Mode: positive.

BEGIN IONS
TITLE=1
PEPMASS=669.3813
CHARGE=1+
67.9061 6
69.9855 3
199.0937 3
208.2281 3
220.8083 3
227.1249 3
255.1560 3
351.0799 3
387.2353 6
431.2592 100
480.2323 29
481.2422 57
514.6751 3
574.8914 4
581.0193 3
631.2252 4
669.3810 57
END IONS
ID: No annotation. RT 937 s.

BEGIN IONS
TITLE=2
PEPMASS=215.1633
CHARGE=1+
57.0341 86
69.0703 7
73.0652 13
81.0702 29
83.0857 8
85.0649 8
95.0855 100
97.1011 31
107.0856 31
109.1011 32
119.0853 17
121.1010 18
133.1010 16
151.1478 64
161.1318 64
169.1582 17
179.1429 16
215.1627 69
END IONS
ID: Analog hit: 3-Hydroxydecanoic acid | CCCCCCCC(O)CC(=O)O | [M+H]+ | delta +26.0157 | +C2H2. So [M+H]+ of C12H22O3. The scaffold is a hypothesis. RT 949 s.
Peak formulas, by exact mass: m/z 215.1627 precursor; m/z 179.1429 C12H19O+ (2 H2O lost); m/z 161.1318 C12H17+ (3 H2O lost); m/z 133.1010 C10H13+ (C2H10O3 lost); m/z 121.1010 C9H13+ (C3H10O3 lost); m/z 119.0853 C9H11+ (C3H12O3 lost); m/z 109.1011 C8H13+ (C4H10O3 lost); m/z 107.0856 C8H11+ (C4H12O3 lost); m/z 97.1011 C7H13+ (C5H10O3 lost); m/z 95.0855 C7H11+ (C5H12O3 lost); m/z 85.0649 C5H9O+ (C7H14O2 lost); m/z 83.0857 C6H11+ (C6H12O3 lost); m/z 81.0702 C6H9+ (C6H14O3 lost); m/z 73.0652 C4H9O+ (C8H14O2 lost); m/z 69.0703 C5H9+ (C7H14O3 lost); m/z 57.0341 C3H5O+ (C9H18O2 lost)

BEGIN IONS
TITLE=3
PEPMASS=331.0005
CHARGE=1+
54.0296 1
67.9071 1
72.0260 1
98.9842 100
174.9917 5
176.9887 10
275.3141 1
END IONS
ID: Unknown. RT 969 s.

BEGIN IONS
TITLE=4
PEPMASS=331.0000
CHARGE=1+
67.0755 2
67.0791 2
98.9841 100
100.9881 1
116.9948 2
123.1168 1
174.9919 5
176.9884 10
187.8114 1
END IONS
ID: No confident match or formula. RT 991 s.

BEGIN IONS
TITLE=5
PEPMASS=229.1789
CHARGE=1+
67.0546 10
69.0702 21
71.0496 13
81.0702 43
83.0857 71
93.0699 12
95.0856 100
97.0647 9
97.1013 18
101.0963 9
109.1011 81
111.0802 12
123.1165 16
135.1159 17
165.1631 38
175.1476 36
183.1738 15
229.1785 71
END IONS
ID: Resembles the [M+H-H2O]+ spectrum of Dodecanedioic acid (O=C(O)CCCCCCCCCCC(=O)O, m/z 213.1485); the precursor differs by +CH4. Ion formula C13H25O3+. Treat the relationship as a lead only. RT 1001 s.
Peak formulas, by exact mass: m/z 229.1785 precursor; m/z 183.1738 C12H23O+ (CH2O2 lost); m/z 175.1476 C13H19+ (3 H2O lost); m/z 165.1631 C12H21+ (CH2O2 + H2O lost); m/z 135.1159 C10H15+ (C3H10O3 lost); m/z 123.1165 C9H15+ (C4H10O3 lost); m/z 111.0802 C7H11O+ (C6H14O2 lost); m/z 109.1011 C8H13+ (C5H12O3 lost); m/z 101.0963 C6H13O+ (C7H12O2 lost); m/z 97.1013 C7H13+ (C6H12O3 lost); m/z 97.0647 C6H9O+ (C7H16O2 lost); m/z 95.0856 C7H11+ (C6H14O3 lost); m/z 93.0699 C7H9+ (C6H16O3 lost); m/z 83.0857 C6H11+ (C7H14O3 lost); m/z 81.0702 C6H9+ (C7H16O3 lost); m/z 71.0496 C4H7O+ (C9H18O2 lost); m/z 69.0702 C5H9+ (C8H16O3 lost); m/z 67.0546 C5H7+ (C8H18O3 lost)

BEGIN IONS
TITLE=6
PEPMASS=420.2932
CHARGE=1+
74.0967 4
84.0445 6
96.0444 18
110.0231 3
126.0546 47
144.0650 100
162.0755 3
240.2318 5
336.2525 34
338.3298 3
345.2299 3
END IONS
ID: Ion C21H42NO7+, likely [M+H]+ of C21H41NO7; structure open. Estimated probability 0.91. RT 1010 s.
Chance of each structure for C21H41NO7 [M+H]+: CCCCCCCCCCCCCCOC(=O)NC1C(O)OC(CO)C(O)C1O, p=13%; CCCCCCCCCCCCC(O)CC(=O)NC1C(O)OC(CO)C(O)C1O (in silico), p=9%; CCCCCCCCCCCCCCOC(=O)NC(C=O)C(O)C(O)C(O)CO, p=6%; CCCCCCCCCCCCC(O)CC(=O)NC(C=O)C(O)C(O)C(O)CO (in silico), p=3%; something else, p=69%
Peak formulas, by exact mass: m/z 336.2525 C20H34NO3+ (CH8O4 lost); m/z 240.2318 C15H30NO+ (C6H12O6 lost); m/z 144.0650 C6H10NO3+; m/z 126.0546 C6H8NO2+; m/z 96.0444 C5H6NO+; m/z 84.0445 C4H6NO+; m/z 74.0967 C4H12N+

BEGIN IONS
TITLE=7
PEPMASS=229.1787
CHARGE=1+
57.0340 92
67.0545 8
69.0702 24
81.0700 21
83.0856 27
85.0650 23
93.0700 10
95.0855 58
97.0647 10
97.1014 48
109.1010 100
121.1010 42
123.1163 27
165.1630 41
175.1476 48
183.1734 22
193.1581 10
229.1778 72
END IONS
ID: Not annotated. RT 1017 s.

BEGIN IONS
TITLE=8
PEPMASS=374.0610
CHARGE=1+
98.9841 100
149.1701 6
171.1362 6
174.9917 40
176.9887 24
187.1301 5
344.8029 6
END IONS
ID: No confident match or formula. RT 1021 s.

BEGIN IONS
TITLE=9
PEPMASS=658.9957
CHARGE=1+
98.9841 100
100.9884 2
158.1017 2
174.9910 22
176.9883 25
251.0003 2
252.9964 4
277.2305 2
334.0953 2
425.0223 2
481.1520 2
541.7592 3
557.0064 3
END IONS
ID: No confident match or formula. RT 1022 s.

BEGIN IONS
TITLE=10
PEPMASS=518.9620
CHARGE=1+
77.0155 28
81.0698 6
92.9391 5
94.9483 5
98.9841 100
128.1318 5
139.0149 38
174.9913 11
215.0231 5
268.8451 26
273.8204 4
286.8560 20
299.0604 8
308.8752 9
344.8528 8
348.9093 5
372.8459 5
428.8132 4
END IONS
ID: No annotation. RT 1023 s.

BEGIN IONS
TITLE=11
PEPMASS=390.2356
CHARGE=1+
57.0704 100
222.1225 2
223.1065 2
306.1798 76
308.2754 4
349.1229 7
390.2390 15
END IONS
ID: Unassigned. RT 1030 s.

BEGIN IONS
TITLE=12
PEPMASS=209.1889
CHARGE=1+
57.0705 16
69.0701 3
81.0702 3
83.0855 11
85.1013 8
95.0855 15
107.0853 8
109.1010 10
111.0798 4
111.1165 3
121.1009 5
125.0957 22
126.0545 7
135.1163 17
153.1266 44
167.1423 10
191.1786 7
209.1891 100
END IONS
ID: Composition C14H25O+; not identified further. Estimated probability 1.00. RT 1034 s.
Chance of each structure: 2,4,7,9-Tetramethyl-5-decyne-4,7-diol, CC(C)CC(C)(O)C#CC(C)(O)CC(C)C as [M+H-H2O]+, p=30%; 1,3a,7,7,7a-pentamethyl-3,4,5,6-tetrahydro-1H-inden-2-one, CC1C(=O)CC2(C)CCCC(C)(C)C12C as [M+H]+, p=6%; 2-hexyl-4,4-dimethylcyclohex-2-en-1-one, CCCCCCC1=CC(C)(C)CCC1=O as [M+H]+, p=3%; 3-hexyl-5,5-dimethylcyclohex-2-en-1-one, CCCCCCC1=CC(=O)CC(C)(C)C1 as [M+H]+, p=3%; something else, p=58%
Peak formulas, by exact mass: m/z 209.1891 precursor; m/z 191.1786 C14H23+ (H2O lost); m/z 167.1423 C11H19O+ (C3H6 lost); m/z 153.1266 C10H17O+ (C4H8 lost); m/z 135.1163 C10H15+ (C4H10O lost); m/z 125.0957 C8H13O+ (C6H12 lost); m/z 121.1009 C9H13+ (C5H12O lost); m/z 111.1165 C8H15+ (C6H10O lost); m/z 111.0798 C7H11O+ (C7H14 lost); m/z 109.1010 C8H13+ (C6H12O lost); m/z 107.0853 C8H11+ (C6H14O lost); m/z 95.0855 C7H11+ (C7H14O lost); m/z 85.1013 C6H13+ (C8H12O lost); m/z 83.0855 C6H11+ (C8H14O lost); m/z 81.0702 C6H9+ (C8H16O lost); m/z 69.0701 C5H9+ (C9H16O lost); m/z 57.0705 C4H9+ (C10H16O lost)

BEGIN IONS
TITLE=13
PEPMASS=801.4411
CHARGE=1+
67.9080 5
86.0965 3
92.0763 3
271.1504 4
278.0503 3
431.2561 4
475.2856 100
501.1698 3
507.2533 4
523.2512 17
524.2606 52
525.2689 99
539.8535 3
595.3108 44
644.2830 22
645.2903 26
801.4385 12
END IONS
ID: Unassigned. RT 1043 s.

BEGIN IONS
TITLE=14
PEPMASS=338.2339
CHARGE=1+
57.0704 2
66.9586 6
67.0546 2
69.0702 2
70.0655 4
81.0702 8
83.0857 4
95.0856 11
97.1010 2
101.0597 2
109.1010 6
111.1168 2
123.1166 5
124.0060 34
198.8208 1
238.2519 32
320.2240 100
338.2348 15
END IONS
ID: Ion C16H36NO4S+, likely [M+H]+ of C16H35NO4S; structure open. Estimated probability 0.98. RT 1044 s.
Chance of each structure for C16H35NO4S [M+H]+: CCCCCCCCCCCCCC(O)C(N)CS(=O)(=O)O (in silico), p=14%; CCCCCCCCCCCCC(O)CC(N)CS(=O)(=O)O (in silico), p=4%; something else, p=82%
Peak formulas, by exact mass: m/z 338.2348 precursor; m/z 320.2240 C16H34NO3S+ (H2O lost); m/z 238.2519 C16H32N+ (H4O4S lost); m/z 124.0060 C2H6NO3S+; m/z 123.1166 C9H15+; m/z 109.1010 C8H13+; m/z 95.0856 C7H11+; m/z 81.0702 C6H9+; m/z 70.0655 C4H8N+

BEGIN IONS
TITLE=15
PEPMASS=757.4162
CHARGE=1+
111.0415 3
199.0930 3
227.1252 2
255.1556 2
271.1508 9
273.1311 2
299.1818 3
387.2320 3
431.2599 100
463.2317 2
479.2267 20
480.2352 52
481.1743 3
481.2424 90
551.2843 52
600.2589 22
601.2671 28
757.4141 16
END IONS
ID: Unknown. RT 1045 s.

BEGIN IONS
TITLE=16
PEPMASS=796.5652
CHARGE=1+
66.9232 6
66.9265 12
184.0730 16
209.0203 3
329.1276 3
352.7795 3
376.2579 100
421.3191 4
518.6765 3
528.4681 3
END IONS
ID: Not annotated. RT 1048 s.

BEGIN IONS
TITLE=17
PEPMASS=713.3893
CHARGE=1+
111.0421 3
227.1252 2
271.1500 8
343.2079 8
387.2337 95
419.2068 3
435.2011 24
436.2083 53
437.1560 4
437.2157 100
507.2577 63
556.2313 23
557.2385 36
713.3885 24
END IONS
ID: No confident match or formula. RT 1049 s.

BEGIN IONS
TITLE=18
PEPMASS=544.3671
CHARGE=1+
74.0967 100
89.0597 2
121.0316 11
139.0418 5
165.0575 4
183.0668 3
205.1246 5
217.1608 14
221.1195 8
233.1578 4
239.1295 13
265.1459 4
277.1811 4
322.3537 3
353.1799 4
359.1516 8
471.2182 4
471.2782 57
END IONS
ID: Unassigned. RT 1068 s.

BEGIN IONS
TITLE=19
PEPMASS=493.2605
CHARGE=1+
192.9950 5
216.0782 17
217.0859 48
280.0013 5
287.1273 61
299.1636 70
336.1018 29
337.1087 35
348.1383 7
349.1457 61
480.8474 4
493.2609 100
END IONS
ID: No annotation. RT 1069 s.

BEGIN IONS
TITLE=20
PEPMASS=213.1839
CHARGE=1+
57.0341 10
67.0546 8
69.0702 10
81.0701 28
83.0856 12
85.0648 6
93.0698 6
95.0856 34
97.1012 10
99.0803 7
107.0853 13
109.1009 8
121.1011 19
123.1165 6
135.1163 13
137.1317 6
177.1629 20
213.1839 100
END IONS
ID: Ion C13H25O2+, likely [M+H]+ of C13H24O2; structure open. Estimated probability 0.92. RT 1072 s.
Peak formulas, by exact mass: m/z 213.1839 precursor; m/z 177.1629 C13H21+ (2 H2O lost); m/z 137.1317 C10H17+ (C3H8O2 lost); m/z 135.1163 C10H15+ (C3H10O2 lost); m/z 123.1165 C9H15+ (C4H10O2 lost); m/z 109.1009 C8H13+ (C5H12O2 lost); m/z 107.0853 C8H11+ (C5H14O2 lost); m/z 99.0803 C6H11O+ (C7H14O lost); m/z 97.1012 C7H13+ (C6H12O2 lost); m/z 95.0856 C7H11+ (C6H14O2 lost); m/z 93.0698 C7H9+ (C6H16O2 lost); m/z 85.0648 C5H9O+ (C8H16O lost); m/z 83.0856 C6H11+ (C7H14O2 lost); m/z 81.0701 C6H9+ (C7H16O2 lost); m/z 69.0702 C5H9+ (C8H16O2 lost); m/z 67.0546 C5H7+ (C8H18O2 lost); m/z 57.0341 C3H5O+ (C10H20O lost)

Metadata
Sample origin: Polaribacter dokdonensis
Mass spectrometer: Q Exactive Plus
Preparation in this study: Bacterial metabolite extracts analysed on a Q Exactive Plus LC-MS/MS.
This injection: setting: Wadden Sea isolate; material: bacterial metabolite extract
Dataset: microbeMASST submission MPI Bremen
Tags: Bacteria, Metabolite extract
